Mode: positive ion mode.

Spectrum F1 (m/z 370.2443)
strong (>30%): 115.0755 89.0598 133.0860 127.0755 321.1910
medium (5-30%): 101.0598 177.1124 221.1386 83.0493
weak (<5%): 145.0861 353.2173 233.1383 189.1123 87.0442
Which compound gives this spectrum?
C16H36NO8+; most likely C16H32O8 as [M+NH4]+. No structure assigned. It comes off at 5.5 min.
Fragment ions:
m/z 83.0493 C5H7O+
m/z 89.0598 C4H9O2+
m/z 101.0598 C5H9O2+
m/z 115.0755 C6H11O2+
m/z 127.0755 C7H11O2+
m/z 133.0860 C6H13O3+
m/z 177.1124 C8H17O4+
m/z 221.1386 C10H21O5+
m/z 321.1910 C15H29O7+ (CH7NO lost)

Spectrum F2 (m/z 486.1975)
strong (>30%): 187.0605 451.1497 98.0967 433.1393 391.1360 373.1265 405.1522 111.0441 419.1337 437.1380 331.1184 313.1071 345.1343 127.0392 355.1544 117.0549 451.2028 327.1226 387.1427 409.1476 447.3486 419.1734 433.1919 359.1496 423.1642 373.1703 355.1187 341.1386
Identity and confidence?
Composition C22H32NO11+; not identified further. It comes off at 5.6 min.
Fragment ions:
m/z 111.0441 C6H7O2+
m/z 117.0549 C5H9O3+
m/z 127.0392 C6H7O3+
m/z 187.0605 C8H11O5+
m/z 327.1226 C19H19O5+
m/z 341.1386 C20H21O5+
m/z 345.1343 C19H21O6+
m/z 355.1187 C20H19O6+
m/z 355.1544 C21H23O5+
m/z 359.1496 C20H23O6+
m/z 387.1427 C21H23O7+ (CH9NO4 lost)
m/z 419.1337 C21H23O9+ (CH9NO2 lost)
m/z 423.1642 C21H27O9+ (CH5NO2 lost)

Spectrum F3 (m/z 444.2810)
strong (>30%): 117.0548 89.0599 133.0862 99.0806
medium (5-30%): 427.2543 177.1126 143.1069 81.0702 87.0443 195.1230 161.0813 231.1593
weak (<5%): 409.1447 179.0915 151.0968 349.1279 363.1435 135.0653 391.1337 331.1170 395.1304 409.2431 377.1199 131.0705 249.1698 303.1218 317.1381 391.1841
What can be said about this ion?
C19H42NO10+; most likely C19H38O10 as [M+NH4]+. No structure assigned. It comes off at 5.6 min.
Fragment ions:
m/z 81.0702 C6H9+
m/z 87.0443 C4H7O2+
m/z 89.0599 C4H9O2+
m/z 99.0806 C6H11O+
m/z 117.0548 C5H9O3+
m/z 133.0862 C6H13O3+
m/z 143.1069 C8H15O2+
m/z 151.0968 C6H15O4+
m/z 161.0813 C7H13O4+
m/z 177.1126 C8H17O4+
m/z 179.0915 C7H15O5+
m/z 195.1230 C8H19O5+
m/z 231.1593 C12H23O4+
m/z 427.2543 C19H39O10+ (NH3 lost)

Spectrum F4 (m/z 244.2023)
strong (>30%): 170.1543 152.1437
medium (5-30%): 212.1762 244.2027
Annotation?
Composition C12H26N3O2+; not identified further. It comes off at 5.6 min.
Fragment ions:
m/z 152.1437 C10H18N+ (C2H8N2O2 lost)
m/z 170.1543 C10H20NO+ (C2H6N2O lost)
m/z 212.1762 C11H22N3O+ (CH4O lost)
m/z 244.2027 precursor

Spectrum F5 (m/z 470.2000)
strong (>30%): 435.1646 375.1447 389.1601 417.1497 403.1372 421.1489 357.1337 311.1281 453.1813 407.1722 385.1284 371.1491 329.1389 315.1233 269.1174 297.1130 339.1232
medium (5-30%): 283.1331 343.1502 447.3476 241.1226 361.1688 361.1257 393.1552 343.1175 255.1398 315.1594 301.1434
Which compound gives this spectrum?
Composition C22H32NO10+; not identified further. It comes off at 5.7 min.
Fragment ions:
m/z 241.1226 C16H17O2+
m/z 301.1434 C18H21O4+
m/z 311.1281 C19H19O4+
m/z 315.1594 C19H23O4+
m/z 329.1389 C19H21O5+
m/z 339.1232 C20H19O5+
m/z 343.1175 C19H19O6+
m/z 357.1337 C20H21O6+
m/z 371.1491 C21H23O6+ (CH9NO4 lost)
m/z 375.1447 C20H23O7+ (C2H9NO3 lost)
m/z 385.1284 C21H21O7+ (CH11NO3 lost)
m/z 389.1601 C21H25O7+ (CH7NO3 lost)
m/z 393.1552 C20H25O8+ (C2H7NO2 lost)
m/z 407.1722 C21H27O8+ (CH5NO2 lost)
m/z 421.1489 C21H25O9+ (CH7NO lost)
m/z 435.1646 C22H27O9+ (H2O + NH3 lost)

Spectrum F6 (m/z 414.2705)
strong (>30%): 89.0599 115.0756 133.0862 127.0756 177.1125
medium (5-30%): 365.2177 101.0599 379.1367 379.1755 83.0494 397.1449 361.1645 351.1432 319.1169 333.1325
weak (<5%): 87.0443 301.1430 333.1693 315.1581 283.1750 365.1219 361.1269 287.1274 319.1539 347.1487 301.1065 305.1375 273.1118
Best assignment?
C18H40NO9+; most likely C18H36O9 as [M+NH4]+. No structure assigned. It comes off at 5.7 min.
Fragment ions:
m/z 83.0494 C5H7O+
m/z 87.0443 C4H7O2+
m/z 89.0599 C4H9O2+
m/z 101.0599 C5H9O2+
m/z 115.0756 C6H11O2+
m/z 127.0756 C7H11O2+
m/z 133.0862 C6H13O3+
m/z 177.1125 C8H17O4+
m/z 283.1750 C12H27O7+
m/z 365.2177 C17H33O8+ (CH7NO lost)

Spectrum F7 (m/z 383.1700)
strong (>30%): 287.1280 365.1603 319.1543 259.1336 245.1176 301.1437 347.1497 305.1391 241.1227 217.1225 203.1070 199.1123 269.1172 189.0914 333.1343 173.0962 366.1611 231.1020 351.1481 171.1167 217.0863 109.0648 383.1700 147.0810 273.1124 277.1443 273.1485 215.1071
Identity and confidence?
C19H27O8+; most likely C19H26O8 as [M+H]+. No structure assigned. It comes off at 5.8 min.
Fragment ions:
m/z 109.0648 C7H9O+
m/z 147.0810 C10H11O+
m/z 171.1167 C13H15+
m/z 173.0962 C12H13O+
m/z 189.0914 C12H13O2+
m/z 199.1123 C14H15O+
m/z 203.1070 C13H15O2+
m/z 215.1071 C14H15O2+
m/z 217.0863 C13H13O3+
m/z 217.1225 C14H17O2+
m/z 231.1020 C14H15O3+
m/z 241.1227 C16H17O2+
m/z 245.1176 C15H17O3+
m/z 259.1336 C16H19O3+
m/z 269.1172 C17H17O3+
m/z 273.1124 C16H17O4+
m/z 273.1485 C17H21O3+
m/z 277.1443 C16H21O4+
m/z 287.1280 C17H19O4+ (C2H8O4 lost)
m/z 301.1437 C18H21O4+ (CH6O4 lost)
m/z 305.1391 C17H21O5+ (C2H6O3 lost)
m/z 319.1543 C18H23O5+ (CH2O2 + H2O lost)
m/z 333.1343 C18H21O6+ (CH6O2 lost)
m/z 347.1497 C19H23O6+ (2 H2O lost)
m/z 365.1603 C19H25O7+ (H2O lost)
m/z 383.1700 precursor

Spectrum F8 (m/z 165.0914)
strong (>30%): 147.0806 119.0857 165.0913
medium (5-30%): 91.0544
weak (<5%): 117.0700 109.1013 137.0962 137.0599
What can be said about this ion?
Composition C10H13O2+; not identified further. It comes off at 5.8 min.
Fragment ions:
m/z 91.0544 C7H7+ (C3H6O2 lost)
m/z 119.0857 C9H11+ (CH2O2 lost)
m/z 147.0806 C10H11O+ (H2O lost)
m/z 165.0913 precursor

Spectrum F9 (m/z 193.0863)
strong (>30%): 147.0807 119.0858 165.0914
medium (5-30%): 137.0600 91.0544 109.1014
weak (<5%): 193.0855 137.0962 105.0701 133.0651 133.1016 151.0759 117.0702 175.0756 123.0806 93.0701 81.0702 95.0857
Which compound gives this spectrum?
Composition C11H13O3+; not identified further. It comes off at 5.8 min.
Fragment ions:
m/z 91.0544 C7H7+
m/z 109.1014 C8H13+ (C3O3 lost)
m/z 119.0858 C9H11+ (C2H2O3 lost)
m/z 137.0600 C8H9O2+ (C3H4O lost)
m/z 147.0807 C10H11O+ (CH2O2 lost)
m/z 165.0914 C10H13O2+ (CO lost)
m/z 193.0855 precursor

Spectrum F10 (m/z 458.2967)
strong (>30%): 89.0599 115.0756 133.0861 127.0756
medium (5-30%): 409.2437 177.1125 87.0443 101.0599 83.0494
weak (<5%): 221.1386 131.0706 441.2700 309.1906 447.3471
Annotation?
C20H44NO10+; most likely C20H40O10 as [M+NH4]+. No structure assigned. It comes off at 5.9 min.
Fragment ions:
m/z 83.0494 C5H7O+
m/z 87.0443 C4H7O2+
m/z 89.0599 C4H9O2+
m/z 101.0599 C5H9O2+
m/z 115.0756 C6H11O2+
m/z 127.0756 C7H11O2+
m/z 133.0861 C6H13O3+
m/z 177.1125 C8H17O4+
m/z 221.1386 C10H21O5+
m/z 409.2437 C19H37O9+ (CH7NO lost)

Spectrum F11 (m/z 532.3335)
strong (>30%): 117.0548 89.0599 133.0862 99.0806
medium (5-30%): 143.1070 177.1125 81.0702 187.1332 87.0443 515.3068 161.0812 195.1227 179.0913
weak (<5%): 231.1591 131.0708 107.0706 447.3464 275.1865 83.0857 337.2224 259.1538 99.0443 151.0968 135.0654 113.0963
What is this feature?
C23H50NO12+; most likely C23H46O12 as [M+NH4]+. No structure assigned. It comes off at 6.0 min.
Fragment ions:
m/z 81.0702 C6H9+
m/z 87.0443 C4H7O2+
m/z 89.0599 C4H9O2+
m/z 99.0806 C6H11O+
m/z 107.0706 C4H11O3+
m/z 117.0548 C5H9O3+
m/z 131.0708 C6H11O3+
m/z 133.0862 C6H13O3+
m/z 143.1070 C8H15O2+
m/z 161.0812 C7H13O4+
m/z 177.1125 C8H17O4+
m/z 179.0913 C7H15O5+
m/z 187.1332 C10H19O3+
m/z 195.1227 C8H19O5+
m/z 231.1591 C12H23O4+
m/z 515.3068 C23H47O12+ (NH3 lost)

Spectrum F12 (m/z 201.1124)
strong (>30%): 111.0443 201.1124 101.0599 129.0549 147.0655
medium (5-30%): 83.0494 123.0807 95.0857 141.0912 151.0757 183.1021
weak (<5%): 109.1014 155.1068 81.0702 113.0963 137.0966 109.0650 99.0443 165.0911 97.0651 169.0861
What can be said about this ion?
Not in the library, but it fragments like adipic acid (O=C(O)CCCCC(=O)O) offset by +54.0470 = +C4H6. So [M+H]+ of C10H16O4. Treat the relationship as a lead only. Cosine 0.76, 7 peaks. It comes off at 6.0 min.
Fragment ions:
m/z 83.0494 C5H7O+
m/z 101.0599 C5H9O2+
m/z 109.1014 C8H13+ (C2H4O4 lost)
m/z 111.0443 C6H7O2+ (C4H10O2 lost)
m/z 113.0963 C7H13O+ (C3H4O3 lost)
m/z 129.0549 C6H9O3+ (C4H8O lost)
m/z 137.0966 C9H13O+ (CH2O2 + H2O lost)
m/z 147.0655 C6H11O4+ (C4H6 lost)
m/z 155.1068 C9H15O2+ (CH2O2 lost)
m/z 165.0911 C10H13O2+ (2 H2O lost)
m/z 183.1021 C10H15O3+ (H2O lost)
m/z 201.1124 precursor

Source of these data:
Source given for the study: environmental samples
MS platform: Q Exactive
Extract: solid-phase extraction (PPL)
Setting: coral reef, Moorea
Material: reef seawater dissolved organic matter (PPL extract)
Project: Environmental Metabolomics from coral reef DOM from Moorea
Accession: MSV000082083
